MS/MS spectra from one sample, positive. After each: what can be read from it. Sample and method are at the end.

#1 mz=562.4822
562.4820	100 = C35H64NO4+ (precursor);
544.4722	46 = C35H62NO3+ (loss of H2O);
526.4611	15;
545.4764	7;
60.0452	5 = C2H6NO+;
191.1796	4 = C14H23+;
95.0857	3 = C7H11+;
163.1480	3 = C12H19+;
338.2696	3 = C20H36NO3+;
90.0554	3 = C3H8NO2+;
527.4636	3;
137.1322	3 = C10H17+;
352.2849	3 = C21H38NO3+;
149.1326	2 = C11H17+;
109.1015	2 = C8H13+;
102.0551	2 = C4H8NO2+;
176.1279	2 = C8H18NO3+;
231.2100	2;
81.0703	2;
334.2748	2;
129.0547	2;
120.0658	2;
135.1168	2;
320.2572	2;
462.2750	1;
508.4503	1
Interpretation: C35H64NO4+; most likely C35H63NO4 as [M+H]+. No structure assigned. (p = 0.99). tR 41.4 min.
Structure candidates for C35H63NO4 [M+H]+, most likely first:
  35-aminobacteriohopane-31,32,33,34-tetrol, CC(CC(O)C(O)C(O)C(O)CN)C1CCC2(C)C1CCC1(C)C2CCC2C3(C)CCCC(C)(C)C3CCC21C (0.16)
  CC(C(O)C(O)C(O)C(O)CN)C1CCC2(C)C1CCC1(C)C2CCC2C3(C)CCC(C)C(C)(C)C3CCC21C (in silico) (0.05)
  something else (0.79)

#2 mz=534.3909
104.1072	100 = C5H14NO+;
184.0732	18 = C5H15NO4P+;
86.0969	7 = C5H12N+;
534.3931	5 = C28H57NO6P+ (precursor);
455.2526	4
Interpretation: Ion formula C28H57NO6P+; adduct and structure open. Class: Glycerophospholipids. (p = 0.99). tR 32.2 min.

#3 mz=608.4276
467.4090	100;
155.1428	44 = C10H19O+;
71.0861	38 = C5H11+;
95.0858	31 = C7H11+;
81.0704	29 = C6H9+;
57.0707	28 = C4H9+;
85.1016	24 = C6H13+;
468.4126	13;
89.0602	11;
59.0498	10 = C3H7O+;
83.0860	10 = C6H11+;
137.1325	10 = C10H17+;
109.1015	9 = C8H13+;
69.0705	9 = C5H9+;
97.1016	9 = C7H13+;
67.0547	9 = C5H7+;
239.2372	8 = C16H31O+;
90.9772	7;
198.1857	4 = C12H24NO+;
123.1171	3;
229.1821	3
Interpretation: PE 26:0, C31H62NO8P, [M+H]+; phosphatidylethanolamine by its class-specific fragments. tR 48.6 min.

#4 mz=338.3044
95.0857	100 = C7H11+;
81.0703	69 = C6H9+;
109.1015	66 = C8H13+;
135.1167	58 = C10H15+;
300.8677	56;
60.0815	55;
57.0705	55 = C4H9+;
83.0859	52 = C6H11+;
67.0547	50 = C5H7+;
335.1658	49;
270.8763	47;
69.0704	47 = C5H9+;
97.1014	45 = C7H13+;
71.0861	44 = C5H11+;
121.1013	40 = C9H13+;
59.0498	34 = C3H7O+;
256.8791	28;
107.0857	26 = C8H11+;
123.1169	25 = C9H15+;
298.8582	24;
142.9387	22;
277.1936	22;
282.8573	22;
149.1324	19 = C11H17+;
307.2466	19;
93.0701	19 = C7H9+;
85.1016	17 = C6H13+;
159.1171	12 = C12H15+
Interpretation: Ion formula C21H40NO2+; adduct and structure open. (p = 0.96). tR 39.1 min.

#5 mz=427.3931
95.0859	100 = C7H11+;
163.1481	85 = C12H19+;
111.0807	61 = C7H11O+;
149.1323	55 = C11H17+;
109.1014	53 = C8H13+;
427.3901	43 = C30H51O+ (precursor);
59.0499	43 = C3H7O+;
81.0704	40 = C6H9+;
123.1169	40 = C9H15+;
137.1323	36 = C10H17+;
191.1793	32 = C14H23+;
177.1639	31 = C13H21+;
101.0599	30;
135.1166	27 = C10H15+;
111.1170	25 = C8H15+;
231.2108	25 = C17H27+;
121.1014	24 = C9H13+;
217.1950	22 = C16H25+;
107.0860	21 = C8H11+;
139.1118	19 = C9H15O+;
69.0705	17 = C5H9+;
66.9930	17;
83.0859	16 = C6H11+;
175.1483	15 = C13H19+;
203.1799	15 = C15H23+;
189.1642	15 = C14H21+;
207.1744	15 = C14H23O+;
97.1016	13 = C7H13+
Interpretation: Ion formula C30H51O+; adduct and structure open. Class: Prenol lipids. (p = 1.00). tR 48.9 min.

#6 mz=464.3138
292.2997	100 = C20H38N+;
310.3102	47 = C20H40NO+;
446.3030	13 = C23H45NO5P+ (loss of H2O);
464.3077	11;
293.3029	10;
390.2762	10;
155.0103	7 = C3H8O5P+;
311.3143	5;
81.0705	4 = C6H9+;
95.0860	4 = C7H11+;
57.0707	4;
109.1013	3;
83.0860	3;
98.9845	3;
97.1013	3
Interpretation: C23H47NO6P+; most likely C23H46NO6P as [M+H]+. No structure assigned. Class: Glycerophospholipids. (p = 0.96). tR 33.3 min.
Structure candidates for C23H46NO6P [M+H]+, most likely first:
  CCCCCC=CCC=CCCCCCCCCNCCOP(=O)(O)OCC(O)CO (in silico) (0.13)
  something else (0.87)

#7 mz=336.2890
121.1013	100 = C9H13+;
81.0704	91 = C6H9+;
95.0858	85 = C7H11+;
135.1167	83 = C10H15+;
107.0857	63 = C8H11+;
67.0549	62 = C5H7+;
93.0704	60 = C7H9+;
109.1014	55 = C8H13+;
238.2160	50;
298.8706	47;
57.0707	38 = C4H9+;
274.1926	35;
254.8817	34;
149.1324	34 = C11H17+;
89.0604	31;
69.0704	31 = C5H9+;
59.0500	29 = C3H7O+;
275.1971	29;
276.1892	28;
163.1484	25 = C12H19+;
177.1640	24 = C13H21+;
66.9266	23;
147.1170	23 = C11H15+;
83.0861	22 = C6H11+;
239.2200	22;
119.0858	22 = C9H11+;
105.0703	21 = C8H9+;
317.1458	21
Interpretation: C21H38NO2+; most likely C21H34O2 as [M+NH4]+. No structure assigned. (p = 0.92). tR 35.6 min.

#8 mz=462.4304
95.0859	100 = C7H11+;
359.0274	82;
195.1742	77 = C13H23O+;
86.0969	72;
427.3915	71;
109.1013	71 = C8H13+;
81.0703	70 = C6H9+;
90.9768	60;
177.1631	59;
191.1791	56 = C14H23+;
57.0706	55 = C4H9+;
97.1015	52 = C7H13+;
163.1481	49 = C12H19+;
69.0704	48 = C5H9+;
217.1945	45;
149.1329	44 = C11H17+;
121.1013	42 = C9H13+;
71.0860	26 = C5H11+;
342.8452	24;
185.1152	23;
123.1167	23 = C9H15+;
111.1171	23 = C8H15+;
416.2374	22;
135.1165	21 = C10H15+;
137.1327	20 = C10H17+;
83.0859	20 = C6H11+;
67.0549	20 = C5H7+;
310.8433	19
Interpretation: Ion formula C30H56NO2+; adduct and structure open. (p = 0.95). tR 49.0 min.

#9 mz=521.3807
355.2842	100 = C21H39O4+;
127.1120	62 = C8H15O+;
327.2526	50 = C17H36NaO4+;
57.0706	49 = C4H9+;
521.3834	39 = C29H54NaO6+ (precursor);
377.2650	38;
155.1432	27 = C10H19O+;
66.9953	25;
349.2346	23 = C19H34NaO4+;
81.0703	22 = C6H9+;
447.1785	21;
340.7968	21;
95.0857	20 = C7H11+;
362.7816	18;
109.1017	16 = C8H13+;
299.0627	16;
71.0861	16 = C5H11+;
90.9771	16;
364.7798	15;
338.8006	15;
502.4916	15;
336.8034	13;
301.0610	13;
366.7771	13;
441.3575	12;
69.0705	7 = C5H9+;
85.1014	7 = C6H13+;
67.0549	6 = C5H7+
Interpretation: C29H54NaO6+; most likely C29H54O6 as [M+Na]+. No structure assigned. Class: Glycerolipids. (p = 0.94). tR 48.8 min.

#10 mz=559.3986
59.0499	100 = C3H7O+;
227.1789	53;
85.0288	50 = C4H5O2+;
379.3350	50;
373.2081	49;
109.1014	45 = C8H13+;
117.0912	31 = C6H13O2+;
95.0859	30 = C7H11+;
215.1788	23;
81.0704	22 = C6H9+;
127.0392	21 = C6H7O3+;
66.9953	18;
161.1319	18;
201.1636	16 = C15H21+;
123.1167	16 = C9H15+;
147.1163	16 = C11H15+;
145.1007	15 = C11H13+;
69.0705	15 = C5H9+;
159.1168	14 = C12H15+;
297.2573	13;
175.1480	13 = C13H19+;
213.1630	12;
255.2105	12 = C19H27+;
107.0857	12 = C8H11+;
371.1924	12;
133.1010	11 = C10H13+;
149.1321	11 = C11H17+;
173.1328	11 = C13H17+
Interpretation: Ion formula C34H55O6+; adduct and structure open. Class: Steroids and steroid derivatives. (p = 0.93). tR 39.9 min.

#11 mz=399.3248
69.0705	100 = C5H9+;
111.1170	92 = C8H15+;
71.0859	52 = C5H11+;
57.0706	38 = C4H9+;
95.0857	36 = C7H11+;
109.1012	34 = C8H13+;
129.0543	32;
381.3139	31;
147.0648	29;
111.0441	28 = C6H7O2+;
81.0703	26 = C6H9+;
83.0859	25 = C6H11+;
85.1016	25 = C6H13+;
59.0497	23 = C3H7O+;
101.0599	21 = C5H9O2+;
363.3042	19;
367.2823	13;
265.0776	13;
344.7954	12;
304.8643	12;
133.1011	11 = C10H13+;
216.9014	11;
147.1164	10 = C11H15+;
353.3234	10;
84.9604	10;
371.1960	9;
121.1011	9 = C9H13+;
97.1011	8 = C7H13+
Interpretation: Ion formula probably C27H43O2+. (p = 0.81). tR 30.6 min.

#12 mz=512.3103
469.2686	100 = C23H43NaO6P+ (loss of C2H5N);
176.9923	64 = C3H7NaO5P+;
104.1073	54 = C5H14NO+;
59.0501	47 = C3H7O+;
89.0604	44;
101.0598	30 = C5H9O2+;
87.0443	21 = C4H7O2+;
133.0858	19;
57.0707	11 = C4H9+;
184.0728	11;
90.9769	10;
195.0031	8 = C3H9NaO6P+;
85.1016	8 = C6H13+;
117.0908	8 = C6H13O2+;
451.2574	8;
105.1105	7;
71.0862	6 = C5H11+;
470.2690	6;
271.6956	6;
403.1246	5;
345.1748	5;
382.7184	5;
82.8943	5
Interpretation: C25H48NNaO6P+; most likely C25H48NO6P as [M+Na]+. No structure assigned. Class: Glycerophospholipids. (p = 0.97). tR 35.7 min.
Structure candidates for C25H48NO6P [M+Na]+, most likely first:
  CCCCCCCCC=CCCCCCCCCC#COCC(O)COP(=O)(O)OCCN (0.57)
  something else (0.43)

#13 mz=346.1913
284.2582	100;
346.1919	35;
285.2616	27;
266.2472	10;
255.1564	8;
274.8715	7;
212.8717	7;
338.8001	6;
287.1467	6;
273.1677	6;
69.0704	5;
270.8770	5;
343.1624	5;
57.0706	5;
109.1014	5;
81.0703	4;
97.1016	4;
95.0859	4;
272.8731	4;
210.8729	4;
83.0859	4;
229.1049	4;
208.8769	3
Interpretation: Not annotated. tR 46.3 min.

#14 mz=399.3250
69.0705	100 = C5H9+;
111.1170	84 = C8H15+;
71.0861	64 = C5H11+;
85.1017	47 = C6H13+;
57.0707	41 = C4H9+;
129.0546	37;
95.0862	31 = C7H11+;
109.1016	31 = C8H13+;
83.0857	26 = C6H11+;
101.0597	25 = C5H9O2+;
59.0497	25 = C3H7O+;
381.3149	24 = C27H41O+ (loss of H2O);
66.9169	23;
191.1061	21;
111.0439	20 = C6H7O2+;
81.0701	20 = C6H9+;
319.1403	20;
344.7934	19;
66.9130	17;
84.9602	15;
260.8738	15;
213.0722	10;
385.2222	10;
147.0641	10;
55.0548	9 = C4H7+;
265.0778	9;
256.8776	9;
261.0304	9
Interpretation: Ion formula probably C27H43O2+. (p = 0.81). tR 34.7 min.

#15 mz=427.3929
81.0704	100 = C6H9+;
109.1014	97 = C8H13+;
95.0860	91 = C7H11+;
123.1170	71 = C9H15+;
69.0705	62 = C5H9+;
137.1324	55 = C10H17+;
149.1324	42 = C11H17+;
59.0499	41 = C3H7O+;
177.1640	40 = C13H21+;
121.1012	39 = C9H13+;
427.3909	39 = C30H51O+ (precursor);
107.0857	37 = C8H11+;
135.1168	35 = C10H15+;
83.0861	30 = C6H11+;
57.0707	29 = C4H9+;
163.1481	29 = C12H19+;
101.0602	27;
97.1016	26 = C7H13+;
111.1170	25 = C8H15+;
66.9081	25;
161.1324	23 = C12H17+;
93.0702	19 = C7H9+;
203.1283	19;
71.0860	19 = C5H11+;
409.3798	18;
119.0857	17 = C9H11+;
189.1638	17 = C14H21+;
175.1483	17 = C13H19+
Interpretation: C30H51O+; most likely C30H50O as [M+H]+. No structure assigned. Class: Prenol lipids. (p = 0.93). tR 48.5 min.
Structure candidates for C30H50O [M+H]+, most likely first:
  Friedelin, CC1C(=O)CCC2C1(C)CCC1C2(C)CCC2(C)C3CC(C)(C)CCC3(C)CCC12C (0.48)
  Germanicol, CC1(C)C=C2C3CCC4C5(C)CCC(O)C(C)(C)C5CCC4(C)C3(C)CCC2(C)CC1 (0.08)
  CC1C(=O)CCC2C1(C)CCC1(C)C3(C)CCC4(C)CCC(C)(C)CC4C3CCC21C (0.05)
  CC1CC(C)(C)CC2C1CCC1(C)C3CCC4(C)C(C)C(=O)CCC4C3(C)CCC21C (0.03)
  something else (0.36)

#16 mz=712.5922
89.0602	100;
133.0859	53;
85.1016	41 = C6H13+;
71.0862	33 = C5H11+;
57.0706	31 = C4H9+;
59.0499	12 = C3H7O+;
73.0656	4 = C4H9O+;
177.1121	4;
90.9771	4;
633.4605	4;
87.0447	4;
386.9021	3;
639.4606	3;
703.0330	3
Interpretation: C38H82NO10+; most likely C38H78O10 as [M+NH4]+. No structure assigned. Class: Organooxygen compounds. (p = 0.98). tR 42.3 min.
Structure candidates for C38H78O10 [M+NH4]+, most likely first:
  CCCCCCCCCCCCCCCCCCCCOCCOCCOCCOCCOCCOCCOCCOCCOCCO (in silico) (0.14)
  CCCCCCCCCCCCCCCCCCOCCOCCOCCOCCOCCOCCOCCOCCOCCOCC (0.05)
  CCCCCCCCCCCCCCCCCCOCC(C)OCC(C)OCCOCCOCCOCCOCCOCCOCCO (in silico) (0.03)
  something else (0.78)

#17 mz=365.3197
159.1167	100 = C12H15+;
145.1010	82 = C11H13+;
365.3193	53 = C27H41+ (precursor);
109.1015	43 = C8H13+;
95.0859	42 = C7H11+;
81.0703	36 = C6H9+;
69.0705	35 = C5H9+;
147.1165	35 = C11H15+;
123.1169	26 = C9H15+;
199.1480	25 = C15H19+;
133.1012	25 = C10H13+;
121.1012	25 = C9H13+;
173.1321	24 = C13H17+;
149.1325	23 = C11H17+;
135.1167	22 = C10H15+;
161.1324	20 = C12H17+;
131.0854	20 = C10H11+;
157.1011	19 = C12H13+;
107.0857	18 = C8H11+;
213.1635	16 = C16H21+;
83.0861	15 = C6H11+;
143.0853	14 = C11H11+;
185.1324	13 = C14H17+;
163.1477	12 = C12H19+;
119.0857	12 = C9H11+;
137.1324	12 = C10H17+;
227.1792	12 = C17H23+;
171.1168	11 = C13H15+
Interpretation: Ion formula C27H41+; adduct and structure open. Class: Steroids and steroid derivatives. (p = 0.99). tR 44.2 min.
Structure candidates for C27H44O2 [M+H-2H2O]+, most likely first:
  CC(C)=CCCC(C)C1CCC2C3C(O)C=C4CC(O)CCC4(C)C3CCC12C (0.09)
  cholesta-5,7-dien-3beta,25-diol, CC(CCCC(C)(C)O)C1CCC2C3=CC=C4CC(O)CCC4(C)C3CCC21C (0.04)
  something else (0.87)

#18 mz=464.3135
292.2997	100 = C20H38N+;
310.3102	45 = C20H40NO+;
464.3079	14;
446.3020	12;
293.3029	11;
390.2770	11 = C20H41NO4P+ (loss of C3H6O2);
155.0105	7 = C3H8O5P+;
95.0860	4 = C7H11+;
311.3132	4;
81.0703	3;
109.1014	3
Interpretation: C23H47NO6P+; most likely C23H46NO6P as [M+H]+. No structure assigned. Class: Glycerophospholipids. (p = 0.97). tR 32.6 min.
Structure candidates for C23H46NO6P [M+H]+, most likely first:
  CCCCCC=CCC=CCCCCCCCCNCCOP(=O)(O)OCC(O)CO (in silico) (0.13)
  something else (0.87)

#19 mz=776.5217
184.0732	100 = C5H15NO4P+;
312.1660	37;
566.3898	11 = C36H55O3P+•;
342.1765	8;
360.1871	7;
86.0969	7 = C5H12N+;
248.2366	6;
578.3908	4;
596.4006	3;
313.1704	3
Interpretation: phosphatidylcholine; PC 36:7; C44H74NO8P; [M+H]+. tR 48.5 min.

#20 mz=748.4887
146.9817	100 = C2H5NaO4P+;
565.4227	92;
86.0969	39 = C5H12N+;
90.9773	17;
262.2529	17 = C18H32N+;
543.4406	9;
566.4253	9;
59.0499	9 = C3H7O+;
285.2419	6;
321.1393	6;
184.0735	6;
81.0702	5 = C6H9+;
461.2050	5;
85.1015	5 = C6H13+;
552.5795	5;
583.4847	5;
160.8433	5;
263.2566	5;
158.9649	5;
548.1509	5;
316.1585	4;
696.2758	4;
71.0736	4
Interpretation: C40H72NNaO8P+; most likely C40H72NO8P as [M+Na]+. No structure assigned. Class: Glycerophospholipids. (p = 0.98). tR 48.5 min.

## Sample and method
Organism or sample type: Bathymodiolus childressi
MS platform: Q Exactive
Preparation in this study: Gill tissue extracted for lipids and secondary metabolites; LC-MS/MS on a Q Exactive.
Material: gill tissue
Data set: Bathymodiolus comp
